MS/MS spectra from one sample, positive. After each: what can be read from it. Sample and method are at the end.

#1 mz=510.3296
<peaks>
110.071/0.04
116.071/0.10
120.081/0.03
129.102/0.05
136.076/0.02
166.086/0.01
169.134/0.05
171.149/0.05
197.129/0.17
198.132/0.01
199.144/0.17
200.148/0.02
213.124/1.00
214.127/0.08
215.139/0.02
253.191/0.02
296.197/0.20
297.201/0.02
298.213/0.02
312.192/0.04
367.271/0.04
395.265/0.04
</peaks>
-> C25H44N5O6+; most likely C25H43N5O6 as [M+H]+. No structure assigned. Likely class: Polypeptides. Confidence 1.00. RT = 154 s.
Chance of each structure for C25H43N5O6 [M+H]+: 0.49 CC(C)C(N)C(=O)NC(C(=O)NC(C(=O)N1CCCC1C(=O)N1CCCC1C(=O)O)C(C)C)C(C)C; 0.03 CC(C)C(N)C(=O)NC(C(=O)N1CCCC1C(=O)NC(C(=O)N1CCCC1C(=O)O)C(C)C)C(C)C; 0.48 other
Peak formulas, by exact mass: m/z 367.271 C19H35N4O3+; m/z 296.197 C15H26N3O3+; m/z 213.124 C10H17N2O3+; m/z 199.144 C10H19N2O2+; m/z 197.129 C10H17N2O2+; m/z 171.149 C9H19N2O+; m/z 169.134 C9H17N2O+; m/z 116.071 C5H10NO2+

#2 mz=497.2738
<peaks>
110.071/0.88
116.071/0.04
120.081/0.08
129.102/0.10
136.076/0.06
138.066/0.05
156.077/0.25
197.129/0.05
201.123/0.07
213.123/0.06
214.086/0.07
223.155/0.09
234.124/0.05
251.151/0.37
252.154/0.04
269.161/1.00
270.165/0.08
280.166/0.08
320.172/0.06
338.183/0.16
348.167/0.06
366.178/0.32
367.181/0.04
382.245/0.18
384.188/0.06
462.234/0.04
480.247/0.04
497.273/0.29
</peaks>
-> C22H37N6O7+; most likely C22H36N6O7 as [M+H]+. No structure assigned. Likely class: Polypeptides. Confidence 0.99. RT = 157 s.
Peak formulas, by exact mass: m/z 497.273 C22H37N6O7+ precursor; m/z 462.234 C22H32N5O6+ (loss of H2O + NH3); m/z 384.188 C16H26N5O6+; m/z 382.245 C18H32N5O4+; m/z 366.178 C16H24N5O5+; m/z 348.167 C16H22N5O4+; m/z 338.183 C15H24N5O4+; m/z 320.172 C15H22N5O3+; m/z 280.166 C14H22N3O3+; m/z 269.161 C12H21N4O3+; m/z 251.151 C12H19N4O2+; m/z 234.124 C12H16N3O2+; m/z 223.155 C11H19N4O+; m/z 214.086 C13H12NO2+; m/z 213.123 C10H17N2O3+; m/z 201.123 C9H17N2O3+; m/z 197.129 C10H17N2O2+; m/z 156.077 C6H10N3O2+; m/z 138.066 C6H8N3O+; m/z 136.076 C8H10NO+; m/z 116.071 C5H10NO2+; m/z 110.071 C5H8N3+

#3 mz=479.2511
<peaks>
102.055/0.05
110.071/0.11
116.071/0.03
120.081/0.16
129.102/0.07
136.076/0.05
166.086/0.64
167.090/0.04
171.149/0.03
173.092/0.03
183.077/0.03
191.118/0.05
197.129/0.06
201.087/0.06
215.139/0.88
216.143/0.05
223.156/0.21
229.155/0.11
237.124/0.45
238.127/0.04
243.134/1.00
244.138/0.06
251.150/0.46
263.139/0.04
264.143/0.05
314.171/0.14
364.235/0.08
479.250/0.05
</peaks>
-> C23H35N4O7+; most likely C23H34N4O7 as [M+H]+. No structure assigned. Confidence 1.00. RT = 157 s.
Peak formulas, by exact mass: m/z 479.250 C23H35N4O7+ precursor; m/z 314.171 C14H24N3O5+; m/z 263.139 C14H19N2O3+; m/z 251.150 C12H19N4O2+; m/z 243.134 C11H19N2O4+; m/z 237.124 C12H17N2O3+; m/z 229.155 C11H21N2O3+; m/z 223.156 C11H19N4O+; m/z 215.139 C10H19N2O3+; m/z 201.087 C8H13N2O4+; m/z 197.129 C10H17N2O2+; m/z 191.118 C11H15N2O+; m/z 166.086 C9H12NO2+; m/z 136.076 C8H10NO+; m/z 110.071 C5H8N3+; m/z 102.055 C4H8NO2+

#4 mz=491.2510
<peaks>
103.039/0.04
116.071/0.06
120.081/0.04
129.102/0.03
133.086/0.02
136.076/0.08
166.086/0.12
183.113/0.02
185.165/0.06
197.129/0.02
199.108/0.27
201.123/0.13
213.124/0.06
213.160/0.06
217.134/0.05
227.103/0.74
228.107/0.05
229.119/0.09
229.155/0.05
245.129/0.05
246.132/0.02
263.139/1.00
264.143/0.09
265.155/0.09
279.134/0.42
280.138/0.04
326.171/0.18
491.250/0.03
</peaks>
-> C24H35N4O7+; most likely C24H34N4O7 as [M+H]+. No structure assigned. Confidence 0.99. RT = 158 s.
Peak formulas, by exact mass: m/z 491.250 C24H35N4O7+ precursor; m/z 326.171 C15H24N3O5+; m/z 279.134 C14H19N2O4+; m/z 265.155 C14H21N2O3+; m/z 263.139 C14H19N2O3+; m/z 245.129 C14H17N2O2+; m/z 229.155 C11H21N2O3+; m/z 229.119 C10H17N2O4+; m/z 227.103 C10H15N2O4+; m/z 217.134 C13H17N2O+; m/z 213.160 C11H21N2O2+; m/z 213.124 C10H17N2O3+; m/z 201.123 C9H17N2O3+; m/z 199.108 C9H15N2O3+; m/z 185.165 C10H21N2O+; m/z 166.086 C9H12NO2+; m/z 136.076 C8H10NO+; m/z 116.071 C5H10NO2+; m/z 103.039 C4H7O3+

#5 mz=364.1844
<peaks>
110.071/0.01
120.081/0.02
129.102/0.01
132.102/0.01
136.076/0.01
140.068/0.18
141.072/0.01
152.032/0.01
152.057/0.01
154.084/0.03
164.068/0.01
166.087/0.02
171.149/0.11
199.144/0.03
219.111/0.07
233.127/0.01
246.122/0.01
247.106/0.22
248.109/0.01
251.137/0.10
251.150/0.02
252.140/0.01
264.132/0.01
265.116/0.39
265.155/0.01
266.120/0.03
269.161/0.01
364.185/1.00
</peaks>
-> C16H27N3NaO5+; most likely C16H27N3O5 as [M+Na]+. No structure assigned. Confidence 0.98. RT = 159 s.
Peak formulas, by exact mass: m/z 364.185 C16H27N3NaO5+ precursor; m/z 265.116 C11H18N2NaO4+ (loss of C5H9NO); m/z 251.137 C11H20N2NaO3+; m/z 247.106 C11H16N2NaO3+; m/z 219.111 C10H16N2NaO2+; m/z 199.144 C10H19N2O2+; m/z 171.149 C9H19N2O+; m/z 166.087 C9H12NO2+; m/z 154.084 C6H13NNaO2+; m/z 140.068 C5H11NNaO2+

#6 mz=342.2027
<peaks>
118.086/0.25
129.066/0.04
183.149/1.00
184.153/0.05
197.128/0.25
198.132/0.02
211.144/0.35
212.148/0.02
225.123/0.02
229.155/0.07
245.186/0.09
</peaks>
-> Ion formula C16H28N3O5+; adduct and structure open. This ion alone may not settle the call. Confidence 0.93. RT = 160 s.
Peak formulas, by exact mass: m/z 245.186 C12H25N2O3+ (loss of C4H3NO2); m/z 229.155 C11H21N2O3+; m/z 211.144 C11H19N2O2+; m/z 197.128 C10H17N2O2+; m/z 183.149 C10H19N2O+; m/z 118.086 C5H12NO2+

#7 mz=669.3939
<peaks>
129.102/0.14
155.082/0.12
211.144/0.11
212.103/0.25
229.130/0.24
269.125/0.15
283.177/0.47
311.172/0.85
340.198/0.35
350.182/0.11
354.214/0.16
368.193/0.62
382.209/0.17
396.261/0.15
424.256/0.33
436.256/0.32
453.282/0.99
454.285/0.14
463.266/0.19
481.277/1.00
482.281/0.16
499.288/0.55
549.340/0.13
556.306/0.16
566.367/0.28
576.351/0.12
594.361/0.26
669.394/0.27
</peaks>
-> C30H53N8O9+; most likely C30H52N8O9 as [M+H]+. No structure assigned. Confidence 0.90. RT = 161 s.
Peak formulas, by exact mass: m/z 669.394 C30H53N8O9+ precursor; m/z 594.361 C28H48N7O7+ (loss of C2H5NO2); m/z 576.351 C28H46N7O6+ (loss of C2H7NO3); m/z 566.367 C27H48N7O6+; m/z 549.340 C27H45N6O6+; m/z 499.288 C22H39N6O7+; m/z 481.277 C22H37N6O6+; m/z 396.261 C19H34N5O4+; m/z 382.209 C17H28N5O5+; m/z 368.193 C16H26N5O5+; m/z 354.214 C16H28N5O4+; m/z 311.172 C14H23N4O4+; m/z 283.177 C13H23N4O3+; m/z 269.125 C11H17N4O4+; m/z 229.130 C9H17N4O3+; m/z 212.103 C9H14N3O3+; m/z 211.144 C11H19N2O2+; m/z 155.082 C7H11N2O2+

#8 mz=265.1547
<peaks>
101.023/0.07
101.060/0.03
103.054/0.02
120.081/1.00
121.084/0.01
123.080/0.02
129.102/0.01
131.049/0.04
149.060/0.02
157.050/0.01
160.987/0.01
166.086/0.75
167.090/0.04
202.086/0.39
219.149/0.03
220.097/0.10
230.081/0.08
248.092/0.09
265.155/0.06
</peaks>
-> Ion formula C14H21N2O3+; adduct and structure open. Likely class: Carboxylic acids and derivatives. Possibly formed in the source. Confidence 1.00. RT = 161 s.
Peak formulas, by exact mass: m/z 265.155 C14H21N2O3+ precursor; m/z 220.097 C12H14NO3+ (loss of C2H7N); m/z 202.086 C12H12NO2+ (loss of C2H9NO); m/z 166.086 C9H12NO2+ (loss of C5H9NO); m/z 101.023 C4H5O3+

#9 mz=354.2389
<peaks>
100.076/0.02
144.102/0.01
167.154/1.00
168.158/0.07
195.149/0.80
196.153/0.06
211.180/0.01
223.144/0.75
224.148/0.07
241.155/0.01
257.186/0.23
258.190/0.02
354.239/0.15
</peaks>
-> C18H32N3O4+; most likely C18H31N3O4 as [M+H]+. No structure assigned. Confidence 0.92. RT = 162 s.
Peak formulas, by exact mass: m/z 354.239 C18H32N3O4+ precursor; m/z 257.186 C13H25N2O3+ (loss of C5H7NO); m/z 223.144 C12H19N2O2+; m/z 195.149 C11H19N2O+; m/z 167.154 C10H19N2+

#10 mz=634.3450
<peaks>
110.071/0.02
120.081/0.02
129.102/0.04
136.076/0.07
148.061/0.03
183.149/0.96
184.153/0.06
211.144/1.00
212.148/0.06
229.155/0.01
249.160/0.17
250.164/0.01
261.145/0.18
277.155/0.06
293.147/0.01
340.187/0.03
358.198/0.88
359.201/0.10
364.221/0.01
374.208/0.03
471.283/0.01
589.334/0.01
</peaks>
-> C31H48N5O9+; most likely C31H47N5O9 as [M+H]+. No structure assigned. Confidence 0.96. RT = 163 s.
Peak formulas, by exact mass: m/z 358.198 C16H28N3O6+; m/z 277.155 C15H21N2O3+; m/z 261.145 C11H21N2O5+; m/z 249.160 C14H21N2O2+; m/z 211.144 C11H19N2O2+; m/z 183.149 C10H19N2O+; m/z 136.076 C8H10NO+

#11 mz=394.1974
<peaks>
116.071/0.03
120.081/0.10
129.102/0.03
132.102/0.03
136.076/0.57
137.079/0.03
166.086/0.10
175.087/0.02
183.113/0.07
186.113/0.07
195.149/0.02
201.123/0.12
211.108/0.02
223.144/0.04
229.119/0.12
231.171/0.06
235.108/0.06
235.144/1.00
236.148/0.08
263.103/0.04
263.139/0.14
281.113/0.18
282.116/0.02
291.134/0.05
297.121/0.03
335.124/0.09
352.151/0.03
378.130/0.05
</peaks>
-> C19H28N3O6+; most likely C19H27N3O6 as [M+H]+. No structure assigned. Confidence 0.98. RT = 164 s.
Peak formulas, by exact mass: m/z 335.124 C16H19N2O6+ (loss of C3H9N); m/z 291.134 C15H19N2O4+; m/z 281.113 C13H17N2O5+; m/z 263.139 C14H19N2O3+; m/z 235.144 C13H19N2O2+; m/z 235.108 C12H15N2O3+; m/z 231.171 C11H23N2O3+; m/z 229.119 C10H17N2O4+; m/z 223.144 C12H19N2O2+; m/z 201.123 C9H17N2O3+; m/z 186.113 C9H16NO3+; m/z 183.113 C9H15N2O2+; m/z 166.086 C9H12NO2+; m/z 136.076 C8H10NO+

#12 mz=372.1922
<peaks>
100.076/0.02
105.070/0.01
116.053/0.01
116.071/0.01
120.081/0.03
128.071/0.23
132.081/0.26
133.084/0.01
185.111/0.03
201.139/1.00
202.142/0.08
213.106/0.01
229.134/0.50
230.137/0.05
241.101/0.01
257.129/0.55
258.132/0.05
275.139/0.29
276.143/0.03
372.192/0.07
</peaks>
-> C20H26N3O4+; most likely C20H25N3O4 as [M+H]+. No structure assigned. Likely class: Carboxylic acids and derivatives. Confidence 0.98. RT = 164 s.
Peak formulas, by exact mass: m/z 372.192 C20H26N3O4+ precursor; m/z 275.139 C15H19N2O3+ (loss of C5H7NO); m/z 257.129 C15H17N2O2+; m/z 229.134 C14H17N2O+; m/z 201.139 C13H17N2+; m/z 132.081 C9H10N+; m/z 128.071 C6H10NO2+

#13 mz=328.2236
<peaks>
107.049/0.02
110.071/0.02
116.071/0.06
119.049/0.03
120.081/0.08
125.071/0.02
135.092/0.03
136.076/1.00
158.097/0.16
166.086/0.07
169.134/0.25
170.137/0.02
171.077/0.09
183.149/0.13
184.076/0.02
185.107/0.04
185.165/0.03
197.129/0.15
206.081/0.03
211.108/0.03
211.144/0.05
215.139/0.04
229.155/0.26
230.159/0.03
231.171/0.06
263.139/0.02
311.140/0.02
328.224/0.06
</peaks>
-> C16H30N3O4+; most likely C16H29N3O4 as [M+H]+. No structure assigned. Confidence 0.98. RT = 165 s.
Peak formulas, by exact mass: m/z 328.224 C16H30N3O4+ precursor; m/z 231.171 C11H23N2O3+ (loss of C5H7NO); m/z 229.155 C11H21N2O3+ (loss of C5H9NO); m/z 215.139 C10H19N2O3+; m/z 211.144 C11H19N2O2+; m/z 197.129 C10H17N2O2+; m/z 183.149 C10H19N2O+; m/z 171.077 C7H11N2O3+; m/z 169.134 C9H17N2O+; m/z 166.086 C9H12NO2+; m/z 158.097 C11H12N+; m/z 136.076 C8H10NO+; m/z 116.071 C5H10NO2+

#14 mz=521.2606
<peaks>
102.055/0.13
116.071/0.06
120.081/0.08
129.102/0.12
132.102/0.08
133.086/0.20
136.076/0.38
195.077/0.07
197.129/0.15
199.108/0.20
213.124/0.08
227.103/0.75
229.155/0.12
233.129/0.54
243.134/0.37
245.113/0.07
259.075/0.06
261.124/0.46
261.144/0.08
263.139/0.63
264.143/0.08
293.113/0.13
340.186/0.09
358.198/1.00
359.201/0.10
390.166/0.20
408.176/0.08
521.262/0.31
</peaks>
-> C25H37N4O8+; most likely C25H36N4O8 as [M+H]+. No structure assigned. Confidence 1.00. RT = 165 s.
Peak formulas, by exact mass: m/z 521.262 C25H37N4O8+ precursor; m/z 408.176 C19H26N3O7+; m/z 390.166 C19H24N3O6+; m/z 358.198 C16H28N3O6+; m/z 340.186 C16H26N3O5+; m/z 293.113 C14H17N2O5+; m/z 263.139 C14H19N2O3+; m/z 261.144 C11H21N2O5+; m/z 261.124 C14H17N2O3+; m/z 259.075 C18H11O2+; m/z 245.113 C10H17N2O5+; m/z 243.134 C11H19N2O4+; m/z 233.129 C13H17N2O2+; m/z 229.155 C11H21N2O3+; m/z 227.103 C10H15N2O4+; m/z 213.124 C10H17N2O3+; m/z 199.108 C9H15N2O3+; m/z 197.129 C10H17N2O2+; m/z 195.077 C9H11N2O3+; m/z 136.076 C8H10NO+; m/z 133.086 C6H13O3+; m/z 132.102 C6H14NO2+; m/z 116.071 C5H10NO2+; m/z 102.055 C4H8NO2+

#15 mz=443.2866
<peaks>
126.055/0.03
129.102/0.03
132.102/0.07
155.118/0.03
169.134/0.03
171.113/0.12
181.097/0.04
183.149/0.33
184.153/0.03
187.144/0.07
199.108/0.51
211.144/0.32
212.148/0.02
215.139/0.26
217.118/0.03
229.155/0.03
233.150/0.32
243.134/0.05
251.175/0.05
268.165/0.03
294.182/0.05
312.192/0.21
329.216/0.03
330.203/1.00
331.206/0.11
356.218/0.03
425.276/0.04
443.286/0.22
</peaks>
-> C21H39N4O6+; most likely C21H38N4O6 as [M+H]+. No structure assigned. Likely class: Polypeptides. Confidence 1.00. RT = 167 s.
Peak formulas, by exact mass: m/z 443.286 C21H39N4O6+ precursor; m/z 425.276 C21H37N4O5+ (loss of H2O); m/z 330.203 C15H28N3O5+; m/z 312.192 C15H26N3O4+; m/z 294.182 C15H24N3O3+; m/z 251.175 C14H23N2O2+; m/z 243.134 C11H19N2O4+; m/z 233.150 C10H21N2O4+; m/z 215.139 C10H19N2O3+; m/z 211.144 C11H19N2O2+; m/z 199.108 C9H15N2O3+; m/z 187.144 C9H19N2O2+; m/z 183.149 C10H19N2O+; m/z 171.113 C8H15N2O2+; m/z 132.102 C6H14NO2+

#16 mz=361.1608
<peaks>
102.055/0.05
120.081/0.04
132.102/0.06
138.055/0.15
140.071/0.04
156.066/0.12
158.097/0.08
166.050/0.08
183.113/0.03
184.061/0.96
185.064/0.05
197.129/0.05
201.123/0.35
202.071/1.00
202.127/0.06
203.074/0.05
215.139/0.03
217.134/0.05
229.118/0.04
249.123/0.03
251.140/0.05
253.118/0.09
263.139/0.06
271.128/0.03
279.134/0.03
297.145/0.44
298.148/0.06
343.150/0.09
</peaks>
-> C15H25N2O8+; most likely C15H24N2O8 as [M+H]+. No structure assigned. Likely class: Carboxylic acids and derivatives. Confidence 1.00. RT = 176 s.
Peak formulas, by exact mass: m/z 343.150 C15H23N2O7+ (loss of H2O); m/z 297.145 C14H21N2O5+ (loss of CH2O2 + H2O); m/z 263.139 C14H19N2O3+ (loss of CH6O5); m/z 253.118 C12H17N2O4+; m/z 251.140 C13H19N2O3+; m/z 229.118 C10H17N2O4+; m/z 217.134 C13H17N2O+; m/z 202.071 C8H12NO5+; m/z 201.123 C9H17N2O3+; m/z 197.129 C10H17N2O2+; m/z 184.061 C8H10NO4+; m/z 166.050 C8H8NO3+; m/z 158.097 C11H12N+; m/z 156.066 C7H10NO3+; m/z 138.055 C7H8NO2+; m/z 132.102 C6H14NO2+; m/z 102.055 C4H8NO2+

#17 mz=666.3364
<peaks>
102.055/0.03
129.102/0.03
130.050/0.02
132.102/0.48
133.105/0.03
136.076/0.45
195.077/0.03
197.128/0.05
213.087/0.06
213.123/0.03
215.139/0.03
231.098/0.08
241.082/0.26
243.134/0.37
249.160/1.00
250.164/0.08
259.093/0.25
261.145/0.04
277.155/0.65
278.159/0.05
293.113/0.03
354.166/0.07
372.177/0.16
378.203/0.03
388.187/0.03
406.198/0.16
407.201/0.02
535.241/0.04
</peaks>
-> C31H48N5O11+; most likely C31H47N5O11 as [M+H]+. No structure assigned. Likely class: Polypeptides. Confidence 0.97. RT = 179 s.
Peak formulas, by exact mass: m/z 535.241 C25H35N4O9+; m/z 406.198 C20H28N3O6+; m/z 372.177 C16H26N3O7+; m/z 354.166 C16H24N3O6+; m/z 277.155 C15H21N2O3+; m/z 261.145 C11H21N2O5+; m/z 259.093 C10H15N2O6+; m/z 249.160 C14H21N2O2+; m/z 243.134 C11H19N2O4+; m/z 241.082 C10H13N2O5+; m/z 231.098 C9H15N2O5+; m/z 213.087 C9H13N2O4+; m/z 197.128 C10H17N2O2+; m/z 136.076 C8H10NO+; m/z 132.102 C6H14NO2+

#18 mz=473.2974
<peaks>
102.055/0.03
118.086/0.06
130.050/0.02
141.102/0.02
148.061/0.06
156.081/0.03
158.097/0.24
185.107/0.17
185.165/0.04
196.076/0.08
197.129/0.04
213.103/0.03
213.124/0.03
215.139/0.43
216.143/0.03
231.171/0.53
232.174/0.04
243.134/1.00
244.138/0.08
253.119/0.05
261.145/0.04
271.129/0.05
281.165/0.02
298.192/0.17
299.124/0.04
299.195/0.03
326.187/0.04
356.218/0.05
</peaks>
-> C22H41N4O7+; most likely C22H40N4O7 as [M+H]+. No structure assigned. Confidence 0.98. RT = 180 s.
Peak formulas, by exact mass: m/z 356.218 C17H30N3O5+; m/z 326.187 C19H24N3O2+; m/z 299.124 C13H19N2O6+; m/z 271.129 C12H19N2O5+; m/z 253.119 C12H17N2O4+; m/z 243.134 C11H19N2O4+; m/z 231.171 C11H23N2O3+; m/z 215.139 C10H19N2O3+; m/z 196.076 C13H10NO+; m/z 185.107 C12H13N2+; m/z 158.097 C11H12N+; m/z 148.061 C5H10NO4+; m/z 118.086 C5H12NO2+

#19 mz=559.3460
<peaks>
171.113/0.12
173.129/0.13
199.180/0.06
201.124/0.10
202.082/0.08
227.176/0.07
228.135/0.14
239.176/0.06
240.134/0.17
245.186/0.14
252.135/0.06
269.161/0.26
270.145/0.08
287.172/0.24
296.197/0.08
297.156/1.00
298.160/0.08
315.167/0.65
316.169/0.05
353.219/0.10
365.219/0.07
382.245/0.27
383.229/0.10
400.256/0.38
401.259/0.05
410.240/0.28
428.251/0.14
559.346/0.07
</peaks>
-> C25H47N6O8+; most likely C25H46N6O8 as [M+H]+. No structure assigned. Likely class: Carboxylic acids and derivatives. Confidence 0.98. RT = 180 s.
Peak formulas, by exact mass: m/z 559.346 C25H47N6O8+ precursor; m/z 428.251 C19H34N5O6+; m/z 410.240 C19H32N5O5+; m/z 400.256 C18H34N5O5+; m/z 383.229 C18H31N4O5+; m/z 315.167 C13H23N4O5+; m/z 297.156 C13H21N4O4+; m/z 296.197 C15H26N3O3+; m/z 287.172 C12H23N4O4+; m/z 270.145 C12H20N3O4+; m/z 269.161 C12H21N4O3+; m/z 252.135 C12H18N3O3+; m/z 245.186 C12H25N2O3+; m/z 240.134 C11H18N3O3+; m/z 239.176 C13H23N2O2+; m/z 228.135 C10H18N3O3+; m/z 227.176 C12H23N2O2+; m/z 202.082 C7H12N3O4+; m/z 201.124 C9H17N2O3+; m/z 199.180 C11H23N2O+; m/z 173.129 C8H17N2O2+; m/z 171.113 C8H15N2O2+

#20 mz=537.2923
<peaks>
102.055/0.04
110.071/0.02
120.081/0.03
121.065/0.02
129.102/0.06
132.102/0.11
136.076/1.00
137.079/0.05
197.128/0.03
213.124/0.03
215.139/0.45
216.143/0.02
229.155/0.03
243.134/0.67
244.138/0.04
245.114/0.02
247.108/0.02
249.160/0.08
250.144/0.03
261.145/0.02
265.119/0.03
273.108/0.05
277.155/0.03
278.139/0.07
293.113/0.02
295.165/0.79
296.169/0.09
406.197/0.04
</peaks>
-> C26H41N4O8+; most likely C26H40N4O8 as [M+H]+. No structure assigned. Likely class: Polypeptides. Confidence 1.00. RT = 181 s.
Peak formulas, by exact mass: m/z 406.197 C20H28N3O6+; m/z 295.165 C15H23N2O4+; m/z 278.139 C15H20NO4+; m/z 273.108 C11H17N2O6+; m/z 249.160 C14H21N2O2+; m/z 243.134 C11H19N2O4+; m/z 215.139 C10H19N2O3+; m/z 136.076 C8H10NO+; m/z 132.102 C6H14NO2+

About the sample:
Source: Mycolicibacterium sp. BK557
Acquired on: Q Exactive
Preparation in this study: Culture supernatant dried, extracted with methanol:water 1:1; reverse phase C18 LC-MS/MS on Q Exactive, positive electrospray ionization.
Study design: Bacterial isolates from Populus trees were each grown in R2A medium, and their culture supernatants were profiled by LC-MS/MS. The study surveys the metabolite output of 153 isolates, with culture medium blanks as controls.
Material: culture supernatant
Extract: methanol-water (1:1)
Method: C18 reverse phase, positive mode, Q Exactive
Medium: R2A
Strain: Mycolicibacterium sp. BK557
Title: Populus trees 153 microbial isolates
